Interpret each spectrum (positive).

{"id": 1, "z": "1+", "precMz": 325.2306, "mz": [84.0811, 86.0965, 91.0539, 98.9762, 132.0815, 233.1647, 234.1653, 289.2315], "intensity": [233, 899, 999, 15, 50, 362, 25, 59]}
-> Composition C21H29N2O+; not identified further. Estimated probability 1.00. Observed at 66 s.
Fragment ions: 233.1647 C14H21N2O+ (C7H8 lost); 132.0815 C9H10N+; 91.0539 C7H7+; 86.0965 C5H12N+; 84.0811 C5H10N+

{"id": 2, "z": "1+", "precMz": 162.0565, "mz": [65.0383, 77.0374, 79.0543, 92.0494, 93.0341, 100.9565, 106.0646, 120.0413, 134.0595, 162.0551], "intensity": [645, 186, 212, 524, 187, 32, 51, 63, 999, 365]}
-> Composition C9H8NO2+; not identified further. May be an in-source fragment. Estimated probability 1.00. Observed at 70 s.
Fragment ions: 162.0551 precursor; 134.0595 C8H8NO+ (CO lost); 106.0646 C7H8N+ (C2O2 lost); 93.0341 C6H5O+ (C3H3NO lost); 92.0494 C6H6N+ (C3H2O2 lost); 79.0543 C6H7+ (C3HNO2 lost); 77.0374 C6H5+ (C3H3NO2 lost); 65.0383 C5H5+ (C4H3NO2 lost)

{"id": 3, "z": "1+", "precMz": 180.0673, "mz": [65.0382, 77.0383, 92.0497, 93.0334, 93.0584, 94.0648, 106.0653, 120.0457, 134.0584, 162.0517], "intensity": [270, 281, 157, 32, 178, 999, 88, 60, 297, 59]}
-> Likely formula C9H9NO3 ([M+H]+, ion C9H10NO3+). Likely class: Benzene and substituted derivatives. Estimated probability 0.95. Observed at 72 s.
Candidates for C9H9NO3 [M+H]+, with the chance of each: 4-Acetamidobenzoic acid, CC(=O)Nc1ccc(C(=O)O)cc1, p=30%; 3-acetamidobenzoic acid, CC(=O)Nc1cccc(C(=O)O)c1, p=4%; something else, p=66%
Fragment ions: 106.0653 C7H8N+ (C2H2O3 lost); 94.0648 C6H8N+ (C3H2O3 lost); 92.0497 C6H6N+ (C3H4O3 lost); 77.0383 C6H5+; 65.0382 C5H5+

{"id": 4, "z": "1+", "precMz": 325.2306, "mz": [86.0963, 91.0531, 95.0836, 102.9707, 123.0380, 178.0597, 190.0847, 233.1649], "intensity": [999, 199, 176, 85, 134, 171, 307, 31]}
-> Composition C21H29N2O+; not identified further. Estimated probability 1.00. Observed at 82 s.
Fragment ions: 91.0531 C7H7+; 86.0963 C5H12N+

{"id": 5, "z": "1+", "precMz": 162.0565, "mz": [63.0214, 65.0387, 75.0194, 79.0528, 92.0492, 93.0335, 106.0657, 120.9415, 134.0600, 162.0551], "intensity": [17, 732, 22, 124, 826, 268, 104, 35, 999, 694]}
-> Composition C9H8NO2+; not identified further. Estimated probability 1.00. Observed at 85 s.
Fragment ions: 162.0551 precursor; 134.0600 C8H8NO+ (CO lost); 106.0657 C7H8N+ (C2O2 lost); 93.0335 C6H5O+ (C3H3NO lost); 92.0492 C6H6N+ (C3H2O2 lost); 65.0387 C5H5+ (C4H3NO2 lost)

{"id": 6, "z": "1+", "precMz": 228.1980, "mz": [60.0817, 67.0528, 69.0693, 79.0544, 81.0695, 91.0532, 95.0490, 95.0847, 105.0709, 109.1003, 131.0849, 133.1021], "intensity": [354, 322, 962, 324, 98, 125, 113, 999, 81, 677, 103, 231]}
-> Composition C13H26NO2+; not identified further. Estimated probability 1.00. Observed at 101 s.
Fragment ions: 109.1003 C8H13+; 95.0847 C7H11+; 95.0490 C6H7O+; 91.0532 C7H7+; 81.0695 C6H9+; 79.0544 C6H7+; 69.0693 C5H9+

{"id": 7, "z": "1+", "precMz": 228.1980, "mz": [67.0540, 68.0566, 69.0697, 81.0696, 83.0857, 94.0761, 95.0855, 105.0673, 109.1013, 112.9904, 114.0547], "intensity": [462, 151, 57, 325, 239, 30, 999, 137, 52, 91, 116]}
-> Composition C13H26NO2+; not identified further. Estimated probability 1.00. Observed at 117 s.
Fragment ions: 109.1013 C8H13+; 95.0855 C7H11+; 83.0857 C6H11+; 81.0696 C6H9+; 69.0697 C5H9+; 67.0540 C5H7+

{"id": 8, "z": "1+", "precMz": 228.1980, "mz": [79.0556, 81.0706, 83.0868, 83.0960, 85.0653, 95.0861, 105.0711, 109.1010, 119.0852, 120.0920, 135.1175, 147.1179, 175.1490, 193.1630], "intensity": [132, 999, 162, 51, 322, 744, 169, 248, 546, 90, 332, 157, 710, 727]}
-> Composition C13H26NO2+; not identified further. Estimated probability 0.99. Observed at 135 s.
Fragment ions: 135.1175 C10H15+ (C3H11NO2 lost); 119.0852 C9H11+; 109.1010 C8H13+; 95.0861 C7H11+; 85.0653 C5H9O+; 81.0706 C6H9+

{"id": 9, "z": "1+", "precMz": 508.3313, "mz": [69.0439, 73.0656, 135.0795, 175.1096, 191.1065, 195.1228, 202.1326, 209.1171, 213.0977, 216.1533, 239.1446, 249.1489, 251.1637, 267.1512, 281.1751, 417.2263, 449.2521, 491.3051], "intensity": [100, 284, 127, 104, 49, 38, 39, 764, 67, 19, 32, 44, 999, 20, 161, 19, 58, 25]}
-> Likely formula C28H42O7 ([M+NH4]+, ion C28H46NO7+). Estimated probability 0.96. Observed at 168 s.
Candidates for C28H42O7 [M+NH4]+, with the chance of each: COCC(C)OCC(O)COc1ccc(C(C)(C)c2ccc(OCC(O)COC(C)C)cc2)cc1 (in silico), p=16%; something else, p=84%
Fragment ions: 449.2521 C25H37O7+ (C3H9N lost); 251.1637 C15H23O3+; 249.1489 C15H21O3+; 209.1171 C12H17O3+; 191.1065 C12H15O2+; 135.0795 C9H11O+; 73.0656 C4H9O+

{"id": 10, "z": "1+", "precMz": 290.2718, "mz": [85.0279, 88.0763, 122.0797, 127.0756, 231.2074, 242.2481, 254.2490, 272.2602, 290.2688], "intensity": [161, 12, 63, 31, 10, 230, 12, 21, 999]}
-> Likely formula C16H35NO3 ([M+H]+, ion C16H36NO3+). Estimated probability 0.95. Observed at 176 s.
Candidates, with the chance of each: hydroxyhexadecanoate, CCCCCCCCCCCCCCC(O)C(=O)O as [M+NH4]+, p=12%; 16-hydroxypalmitic acid, O=C(O)CCCCCCCCCCCCCCCO as [M+NH4]+, p=4%; N,N-bis(2-hydroxyethyl)dodecan-1-amine oxide, CCCCCCCCCCCC[N+]([O-])(CCO)CCO as [M+H]+, p=3%; something else, p=81%
Fragment ions: 290.2688 precursor; 242.2481 C15H32NO+ (CH4O2 lost); 127.0756 C7H11O2+; 88.0763 C4H10NO+; 85.0279 C4H5O2+

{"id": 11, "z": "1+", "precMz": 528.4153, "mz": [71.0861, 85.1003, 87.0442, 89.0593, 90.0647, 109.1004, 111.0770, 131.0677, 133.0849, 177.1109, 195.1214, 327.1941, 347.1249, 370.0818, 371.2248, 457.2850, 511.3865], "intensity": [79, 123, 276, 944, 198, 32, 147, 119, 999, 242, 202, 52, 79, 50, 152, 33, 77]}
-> Likely formula C26H54O9 ([M+NH4]+, ion C26H58NO9+). Estimated probability 0.90. Observed at 180 s.
Candidates for C26H54O9 [M+NH4]+, with the chance of each: CCCCCCCCCCC(O)COCCOCCOCCOCCOCCOCCOCCO, p=15%; OCCCCCCCCCCCCOCCOCCOCCOCCOCCOCCOCCO (in silico), p=5%; CCCCCCCCCCCC(O)OCCOCCOCCOCCOCCOCCOCCO (in silico), p=3%; something else, p=77%
Fragment ions: 195.1214 C8H19O5+; 177.1109 C8H17O4+; 133.0849 C6H13O3+; 89.0593 C4H9O2+; 87.0442 C4H7O2+; 85.1003 C6H13+; 71.0861 C5H11+

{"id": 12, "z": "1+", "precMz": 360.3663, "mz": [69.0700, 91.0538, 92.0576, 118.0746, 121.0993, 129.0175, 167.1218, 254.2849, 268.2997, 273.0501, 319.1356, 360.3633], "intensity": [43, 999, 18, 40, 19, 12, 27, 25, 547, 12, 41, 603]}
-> Cetalkonium, CCCCCCCCCCCCCCCC[N+](C)(C)Cc1ccccc1 or a close isomer (C25H46N, [M]+). Likely class: Benzene and substituted derivatives. Estimated probability 0.94. Observed at 183 s.
Candidates for C25H46N [M]+, with the chance of each: Cetalkonium, CCCCCCCCCCCCCCCC[N+](C)(C)Cc1ccccc1, p=94%; something else, p=6%
Fragment ions: 360.3633 precursor; 268.2997 C18H38N+ (C7H8 lost); 91.0538 C7H7+; 69.0700 C5H9+

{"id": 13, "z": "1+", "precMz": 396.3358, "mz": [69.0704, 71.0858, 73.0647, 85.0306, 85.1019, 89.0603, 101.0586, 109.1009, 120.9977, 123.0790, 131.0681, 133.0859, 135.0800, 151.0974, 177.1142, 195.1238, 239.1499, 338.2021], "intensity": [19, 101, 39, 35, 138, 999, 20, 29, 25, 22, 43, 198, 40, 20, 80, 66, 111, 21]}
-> Likely formula C20H42O6 ([M+NH4]+, ion C20H46NO6+). Estimated probability 0.94. Observed at 187 s.
Candidates for C20H42O6 [M+NH4]+, with the chance of each: 2-[2-[2-[2-(2-decoxyethoxy)ethoxy]ethoxy]ethoxy]ethanol, CCCCCCCCCCOCCOCCOCCOCCOCCO, p=52%; CCCCC(C)CCCCOCCOCCOCCOCCOCCO, p=6%; CCCCCCC(C)CCOCCOCCOCCOCCOCCO, p=5%; CC(C)CCCCCCCOCCOCCOCCOCCOCCO, p=4%; CCCCCC(C)CCCOCCOCCOCCOCCOCCO, p=4%; something else, p=29%
Fragment ions: 135.0800 C9H11O+; 133.0859 C6H13O3+; 89.0603 C4H9O2+; 85.1019 C6H13+; 71.0858 C5H11+

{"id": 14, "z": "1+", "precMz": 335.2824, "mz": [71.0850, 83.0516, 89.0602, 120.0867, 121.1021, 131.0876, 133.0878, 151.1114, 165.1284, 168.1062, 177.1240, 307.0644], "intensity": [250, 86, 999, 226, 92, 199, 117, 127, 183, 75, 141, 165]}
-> Likely formula C18H38O5 ([M+H]+, ion C18H39O5+). Estimated probability 0.94. Observed at 188 s.
Candidates for C18H38O5 [M+H]+, with the chance of each: 2-[2-[2-(2-decoxyethoxy)ethoxy]ethoxy]ethanol, CCCCCCCCCCOCCOCCOCCOCCO, p=29%; 1-[2-[2-[2-(2-pentoxyethoxy)ethoxy]ethoxy]ethoxy]pentane, CCCCCOCCOCCOCCOCCOCCCCC, p=4%; something else, p=67%
Fragment ions: 151.1114 C10H15O+; 71.0850 C5H11+

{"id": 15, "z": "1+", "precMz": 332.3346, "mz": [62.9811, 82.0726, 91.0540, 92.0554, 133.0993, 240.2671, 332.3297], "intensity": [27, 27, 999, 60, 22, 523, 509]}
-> Benzyl-dimethyl-tetradecylammonium, CCCCCCCCCCCCCC[N+](C)(C)Cc1ccccc1 or a close isomer (C23H42N, [M]+). Estimated probability 0.94. Observed at 197 s.
Candidates for C23H42N [M]+, with the chance of each: Benzyl-dimethyl-tetradecylammonium, CCCCCCCCCCCCCC[N+](C)(C)Cc1ccccc1, p=94%; something else, p=6%
Fragment ions: 332.3297 precursor; 240.2671 C16H34N+ (C7H8 lost); 91.0540 C7H7+

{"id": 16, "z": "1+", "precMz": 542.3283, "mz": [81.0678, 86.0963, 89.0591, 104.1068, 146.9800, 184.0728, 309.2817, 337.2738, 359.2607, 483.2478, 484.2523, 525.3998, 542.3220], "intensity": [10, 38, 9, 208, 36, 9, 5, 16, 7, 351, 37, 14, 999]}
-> Likely formula C26H50NO7P ([M+Na]+, ion C26H50NNaO7P+). Estimated probability 0.98. Observed at 202 s.
Fragment ions: 542.3220 precursor; 483.2478 C23H41NaO7P+ (C3H9N lost); 337.2738 C21H37O3+; 104.1068 C5H14NO+; 86.0963 C5H12N+

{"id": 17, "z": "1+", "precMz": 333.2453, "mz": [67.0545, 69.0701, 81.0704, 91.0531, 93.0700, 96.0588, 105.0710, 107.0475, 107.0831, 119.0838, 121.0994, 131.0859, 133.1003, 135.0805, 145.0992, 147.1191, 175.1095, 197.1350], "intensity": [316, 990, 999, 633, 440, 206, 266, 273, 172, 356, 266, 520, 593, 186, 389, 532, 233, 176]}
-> Composition C21H33O3+; not identified further. Estimated probability 1.00. Observed at 205 s.
Candidates for C21H32O3 [M+H]+, with the chance of each: 21-Hydroxypregnenolone, CC12CCC(O)CC1=CCC1C2CCC2(C)C(C(=O)CO)CCC12, p=10%; something else, p=90%
Fragment ions: 135.0805 C9H11O+; 133.1003 C10H13+; 131.0859 C10H11+; 93.0700 C7H9+; 91.0531 C7H7+; 81.0704 C6H9+; 69.0701 C5H9+; 67.0545 C5H7+

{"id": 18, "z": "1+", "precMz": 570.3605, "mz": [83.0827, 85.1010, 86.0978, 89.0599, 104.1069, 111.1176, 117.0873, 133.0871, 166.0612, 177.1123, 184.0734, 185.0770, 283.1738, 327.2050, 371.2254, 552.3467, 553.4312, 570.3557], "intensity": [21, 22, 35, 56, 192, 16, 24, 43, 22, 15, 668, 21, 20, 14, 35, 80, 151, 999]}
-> Fragments are those of a lysophosphatidylcholine. Mass fits LPC 22:5, C30H52NO7P, as [M+H]+. The chain is known only by its carbons and double bonds. Observed at 206 s.
Fragment ions: 570.3557 precursor; 184.0734 C5H15NO4P+; 104.1069 C5H14NO+

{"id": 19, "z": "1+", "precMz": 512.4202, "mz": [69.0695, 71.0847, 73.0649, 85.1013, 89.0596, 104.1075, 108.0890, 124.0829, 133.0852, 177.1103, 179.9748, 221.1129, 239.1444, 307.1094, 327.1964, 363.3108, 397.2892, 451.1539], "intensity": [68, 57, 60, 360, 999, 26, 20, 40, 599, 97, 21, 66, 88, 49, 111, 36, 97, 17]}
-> Likely formula C26H54O8 ([M+NH4]+, ion C26H58NO8+). Estimated probability 0.91. Observed at 209 s.
Candidates for C26H54O8 [M+NH4]+, with the chance of each: CCCCCCCCCCOCC(C)OCC(C)OCCOCCOCCOCCOCCO (in silico), p=19%; Dodecylheptaglycol, CCCCCCCCCCCCOCCOCCOCCOCCOCCOCCOCCO, p=3%; something else, p=78%
Fragment ions: 133.0852 C6H13O3+; 89.0596 C4H9O2+; 85.1013 C6H13+; 73.0649 C4H9O+; 71.0847 C5H11+; 69.0695 C5H9+

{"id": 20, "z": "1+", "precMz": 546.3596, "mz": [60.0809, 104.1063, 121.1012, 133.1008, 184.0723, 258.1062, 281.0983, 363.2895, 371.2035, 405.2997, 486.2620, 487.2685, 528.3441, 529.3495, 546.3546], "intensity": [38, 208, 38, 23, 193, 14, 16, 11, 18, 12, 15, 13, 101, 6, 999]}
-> Level 3: LPC 20:3 | C28H52NO7P | [M+H]+. Observed at 214 s.
Fragment ions: 546.3546 precursor; 528.3441 C28H51NO6P+ (H2O lost); 405.2997 C25H41O4+; 363.2895 C23H39O3+; 184.0723 C5H15NO4P+; 133.1008 C10H13+; 121.1012 C9H13+; 104.1063 C5H14NO+; 60.0809 C3H10N+

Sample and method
Acquired on: 6560 Q-TOF LC/MS
Study design: Untargeted LC-HRMS lipidomics platform applied to zebrafish liver tissue.
Sample metadata: run type: pooled QC
Project: Lipidomics of zebrafish liver tissues
